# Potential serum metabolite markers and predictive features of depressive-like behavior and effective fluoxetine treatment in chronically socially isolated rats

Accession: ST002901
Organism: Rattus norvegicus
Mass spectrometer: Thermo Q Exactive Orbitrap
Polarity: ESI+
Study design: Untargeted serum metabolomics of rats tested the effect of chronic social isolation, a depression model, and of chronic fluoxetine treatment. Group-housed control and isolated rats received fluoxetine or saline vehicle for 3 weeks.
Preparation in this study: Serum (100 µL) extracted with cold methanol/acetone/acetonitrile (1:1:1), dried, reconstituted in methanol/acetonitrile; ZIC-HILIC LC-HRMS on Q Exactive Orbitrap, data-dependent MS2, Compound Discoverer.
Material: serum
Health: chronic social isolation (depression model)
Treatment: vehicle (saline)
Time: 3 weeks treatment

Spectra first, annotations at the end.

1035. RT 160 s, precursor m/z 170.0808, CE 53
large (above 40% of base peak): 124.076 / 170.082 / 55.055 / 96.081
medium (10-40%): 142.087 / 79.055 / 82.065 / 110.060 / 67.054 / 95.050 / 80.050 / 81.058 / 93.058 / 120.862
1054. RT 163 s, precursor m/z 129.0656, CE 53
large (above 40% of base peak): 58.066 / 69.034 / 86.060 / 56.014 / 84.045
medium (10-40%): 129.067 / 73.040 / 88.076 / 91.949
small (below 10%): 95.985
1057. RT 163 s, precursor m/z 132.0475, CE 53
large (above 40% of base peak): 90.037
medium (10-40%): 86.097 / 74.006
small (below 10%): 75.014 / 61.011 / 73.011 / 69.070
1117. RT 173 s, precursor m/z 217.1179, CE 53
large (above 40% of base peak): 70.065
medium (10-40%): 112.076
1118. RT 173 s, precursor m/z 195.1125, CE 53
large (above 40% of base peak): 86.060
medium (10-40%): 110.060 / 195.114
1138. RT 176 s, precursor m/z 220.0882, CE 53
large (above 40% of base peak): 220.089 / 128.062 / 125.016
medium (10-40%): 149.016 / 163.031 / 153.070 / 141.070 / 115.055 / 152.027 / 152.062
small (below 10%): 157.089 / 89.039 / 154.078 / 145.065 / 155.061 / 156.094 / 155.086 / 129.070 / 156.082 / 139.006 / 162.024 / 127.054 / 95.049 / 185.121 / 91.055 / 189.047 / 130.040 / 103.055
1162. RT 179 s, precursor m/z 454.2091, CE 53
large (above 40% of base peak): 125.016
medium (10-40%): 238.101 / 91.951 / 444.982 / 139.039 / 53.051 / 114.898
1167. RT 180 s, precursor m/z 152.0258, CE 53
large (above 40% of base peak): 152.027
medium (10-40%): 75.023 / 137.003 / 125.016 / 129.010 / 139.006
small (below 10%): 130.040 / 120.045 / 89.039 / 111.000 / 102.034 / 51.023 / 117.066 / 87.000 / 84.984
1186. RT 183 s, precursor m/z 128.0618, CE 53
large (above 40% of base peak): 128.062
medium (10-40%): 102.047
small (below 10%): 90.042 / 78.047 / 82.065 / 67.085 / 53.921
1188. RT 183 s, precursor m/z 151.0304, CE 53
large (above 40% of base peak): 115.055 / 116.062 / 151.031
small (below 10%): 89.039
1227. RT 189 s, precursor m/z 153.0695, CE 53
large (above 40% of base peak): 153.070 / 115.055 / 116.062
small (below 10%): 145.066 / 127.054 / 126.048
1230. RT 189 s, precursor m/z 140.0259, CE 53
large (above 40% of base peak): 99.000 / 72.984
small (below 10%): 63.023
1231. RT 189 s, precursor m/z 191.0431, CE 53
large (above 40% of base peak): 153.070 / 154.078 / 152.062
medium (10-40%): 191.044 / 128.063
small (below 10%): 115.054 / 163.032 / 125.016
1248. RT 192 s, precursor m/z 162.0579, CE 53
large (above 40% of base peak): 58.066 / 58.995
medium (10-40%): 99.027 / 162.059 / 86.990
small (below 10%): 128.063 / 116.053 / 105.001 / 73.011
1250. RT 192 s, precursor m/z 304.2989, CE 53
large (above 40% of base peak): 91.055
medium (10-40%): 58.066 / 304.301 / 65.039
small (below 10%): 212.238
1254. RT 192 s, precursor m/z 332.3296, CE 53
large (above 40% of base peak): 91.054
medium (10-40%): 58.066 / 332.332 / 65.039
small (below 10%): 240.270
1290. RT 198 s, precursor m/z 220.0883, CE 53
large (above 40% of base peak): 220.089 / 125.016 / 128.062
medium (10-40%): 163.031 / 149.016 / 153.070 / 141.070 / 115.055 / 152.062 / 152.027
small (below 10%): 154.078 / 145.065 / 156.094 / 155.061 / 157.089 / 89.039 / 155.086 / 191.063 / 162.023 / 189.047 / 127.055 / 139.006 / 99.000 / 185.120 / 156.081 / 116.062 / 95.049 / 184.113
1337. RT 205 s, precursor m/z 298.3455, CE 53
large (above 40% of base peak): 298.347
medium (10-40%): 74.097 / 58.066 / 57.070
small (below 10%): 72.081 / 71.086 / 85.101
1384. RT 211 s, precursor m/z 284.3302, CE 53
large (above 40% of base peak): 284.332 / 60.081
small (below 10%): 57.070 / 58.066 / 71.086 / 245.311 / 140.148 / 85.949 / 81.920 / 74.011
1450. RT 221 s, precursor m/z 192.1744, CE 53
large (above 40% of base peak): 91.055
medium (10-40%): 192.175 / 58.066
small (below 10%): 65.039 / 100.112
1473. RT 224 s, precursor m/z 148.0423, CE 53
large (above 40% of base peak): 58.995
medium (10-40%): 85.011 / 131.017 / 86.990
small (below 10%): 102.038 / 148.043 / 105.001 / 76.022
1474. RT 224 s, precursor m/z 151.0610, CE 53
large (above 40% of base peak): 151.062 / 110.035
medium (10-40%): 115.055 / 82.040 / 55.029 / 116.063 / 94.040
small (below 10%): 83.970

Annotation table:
1035 (170.0808): The ion is C8H12NO3+. (p = 1.00).
Peak assignments: 170.082: C8H12NO3+ (precursor); 142.087: C7H12NO2+; 124.076: C7H10NO+; 110.060: C6H8NO+; 96.081: C6H10N+; 95.050: C6H7O+; 93.058: C6H7N+•; 82.065: C5H8N+; 80.050: C5H6N+; 79.055: C6H7+; 67.054: C5H7+; 55.055: C4H7+
1054 (129.0656): Putatively 5,6-dihydro thymine (C5H8N2O2, [M+H]+): C1(=O)NC(=O)NCC1C.
Peak assignments: 129.067: C5H9N2O2+ (precursor); 86.060: C4H8NO+; 84.045: C4H6NO+; 73.040: C2H5N2O+; 69.034: C4H5O+; 58.066: C3H8N+; 56.014: C2H2NO+
1057 (132.0475): The ion is C5H10NOS+. (p = 1.00).
Candidates for C5H9NOS [M+H]+, with the chance of each: 35% N-(2-methylsulfanylethenyl)acetamide, CSC=CNC(C)=O; 65% something else
Peak assignments: 90.037: C3H8NS+; 74.006: C2H4NS+; 73.011: C3H5S+; 69.070: C5H9+; 61.011: C2H5S+
1117 (217.1179): Level 3: C9H16N2O4 | [M+H]+ | 2,5-Bis(acetylamino)pentanoic acid or isomer | CC(=O)NCCCC(NC(C)=O)C(=O)O.
Peak assignments: 112.076: C6H10NO+; 70.065: C4H8N+
1118 (195.1125): The ion is C10H15N2O2+. (p = 0.99).
Peak assignments: 195.114: C10H15N2O2+ (precursor); 110.060: C6H8NO+; 86.060: C4H8NO+
1138 (220.0882): The ion is C13H15ClN+. Class: Benzene and substituted derivatives. (p = 0.98).
Peak assignments: 220.089: C13H15ClN+ (precursor); 189.047: C12H10Cl+; 163.031: C10H8Cl+; 157.089: C11H11N+•; 156.094: C12H12+•; 156.082: C11H10N+; 155.086: C12H11+; 154.078: C12H10+•; 152.027: C8H7ClN+; 149.016: C9H6Cl+; 141.070: C11H9+; 129.070: C10H9+; 128.062: C10H8+•; 127.054: C10H7+; 125.016: C7H6Cl+; 115.055: C9H7+; 103.055: C8H7+; 91.055: C7H7+; 89.039: C7H5+
1162 (454.2091): Not annotated.
1167 (152.0258): Formula only (level 4): ion C8H7ClN+; adduct uncertain. Co-elutes with 1138, which gives this ion as a fragment: possibly formed in the source.
Peak assignments: 152.027: C8H7ClN+ (precursor); 137.003: C7H4ClN+•; 125.016: C7H6Cl+; 111.000: C6H4Cl+; 102.034: C7H4N+; 89.039: C7H5+; 87.000: C4H4Cl+; 84.984: C4H2Cl+; 51.023: C4H3+
1186 (128.0618): Unassigned.
1188 (151.0304): The ion is C9H8Cl+. (p = 0.99).
Peak assignments: 151.031: C9H8Cl+ (precursor); 116.062: C9H8+•; 115.055: C9H7+; 89.039: C7H5+
1227 (153.0695): Tentative composition C12H9+. (p = 0.90).
Peak assignments: 153.070: C12H9+ (precursor); 127.054: C10H7+; 115.055: C9H7+
1230 (140.0259): Tentative composition C7H7ClN+. (p = 0.64).
Peak assignments: 99.000: C5H4Cl+; 72.984: C3H2Cl+; 63.023: C5H3+
1231 (191.0431): Not annotated.
1248 (162.0579): Likely formula C6H11NO2S ([M+H]+, ion C6H12NO2S+).
Candidates for C6H11NO2S [M+H]+, with the chance of each: 29% CC1(C)NC(C(=O)O)CS1; 24% 2-ethyl-1,3-thiazolidine-4-carboxylic acid, CCC1NC(C(=O)O)CS1; 4% 6-methylthiomorpholine-3-carboxylic acid, CC1CNC(C(=O)O)CS1; 43% something else
Peak assignments: 162.059: C6H12NO2S+ (precursor); 116.053: C5H10NS+; 105.001: C3H5O2S+; 99.027: C5H7S+; 86.990: C3H3OS+; 73.011: C3H5S+; 58.995: C2H3S+; 58.066: C3H8N+
1250 (304.2989): The ion is C21H38N+. Class: Benzene and substituted derivatives. (p = 1.00).
Peak assignments: 304.301: C21H38N+ (precursor); 212.238: C14H30N+; 91.055: C7H7+; 65.039: C5H5+; 58.066: C3H8N+
1254 (332.3296): Benzyl-dimethyl-tetradecylammonium, CCCCCCCCCCCCCC[N+](C)(C)Cc1ccccc1 or a close isomer (C23H42N, [M]+).
Candidates for C23H42N [M]+, with the chance of each: 94% Benzyl-dimethyl-tetradecylammonium, CCCCCCCCCCCCCC[N+](C)(C)Cc1ccccc1; 6% something else
Peak assignments: 332.332: C23H42N+ (precursor); 240.270: C16H34N+; 91.054: C7H7+; 65.039: C5H5+; 58.066: C3H8N+
1290 (220.0883): The ion is C13H15ClN+. (p = 0.98).
Peak assignments: 220.089: C13H15ClN+ (precursor); 191.063: C12H12Cl+; 189.047: C12H10Cl+; 184.113: C13H14N+; 163.031: C10H8Cl+; 157.089: C11H11N+•; 156.094: C12H12+•; 155.086: C12H11+; 154.078: C12H10+•; 152.027: C8H7ClN+; 149.016: C9H6Cl+; 141.070: C11H9+; 128.062: C10H8+•; 127.055: C10H7+; 125.016: C7H6Cl+; 115.055: C9H7+; 99.000: C5H4Cl+; 89.039: C7H5+
1337 (298.3455): The ion is C20H44N+. Class: Organonitrogen compounds.
Peak assignments: 298.347: C20H44N+ (precursor); 85.101: C6H13+; 74.097: C4H12N+; 72.081: C4H10N+; 71.086: C5H11+; 58.066: C3H8N+; 57.070: C4H9+
1384 (284.3302): Likely formula C19H42N ([M]+, ion C19H42N+). Class: Organonitrogen compounds. (p = 0.97).
Candidates for C19H42N [M]+, with the chance of each: 17% cetrimonium, CCCCCCCCCCCCCCCC[N+](C)(C)C; 83% something else
Peak assignments: 284.332: C19H42N+ (precursor); 71.086: C5H11+; 60.081: C3H10N+; 58.066: C3H8N+; 57.070: C4H9+
1450 (192.1744): The ion is C13H22N+.
Peak assignments: 192.175: C13H22N+ (precursor); 100.112: C6H14N+; 91.055: C7H7+; 65.039: C5H5+; 58.066: C3H8N+
1473 (148.0423): The ion is C5H10NO2S+. Class: Carboxylic acids and derivatives. (p = 1.00).
Peak assignments: 148.043: C5H10NO2S+ (precursor); 131.017: C5H7O2S+; 105.001: C3H5O2S+; 102.038: C4H8NS+; 86.990: C3H3OS+; 85.011: C4H5S+; 76.022: C2H6NS+; 58.995: C2H3S+
1474 (151.0610): The ion is C6H7N4O+.
Peak assignments: 151.062: C6H7N4O+ (precursor); 110.035: C4H4N3O+; 94.040: C4H4N3+; 82.040: C3H4N3+; 55.029: C2H3N2+
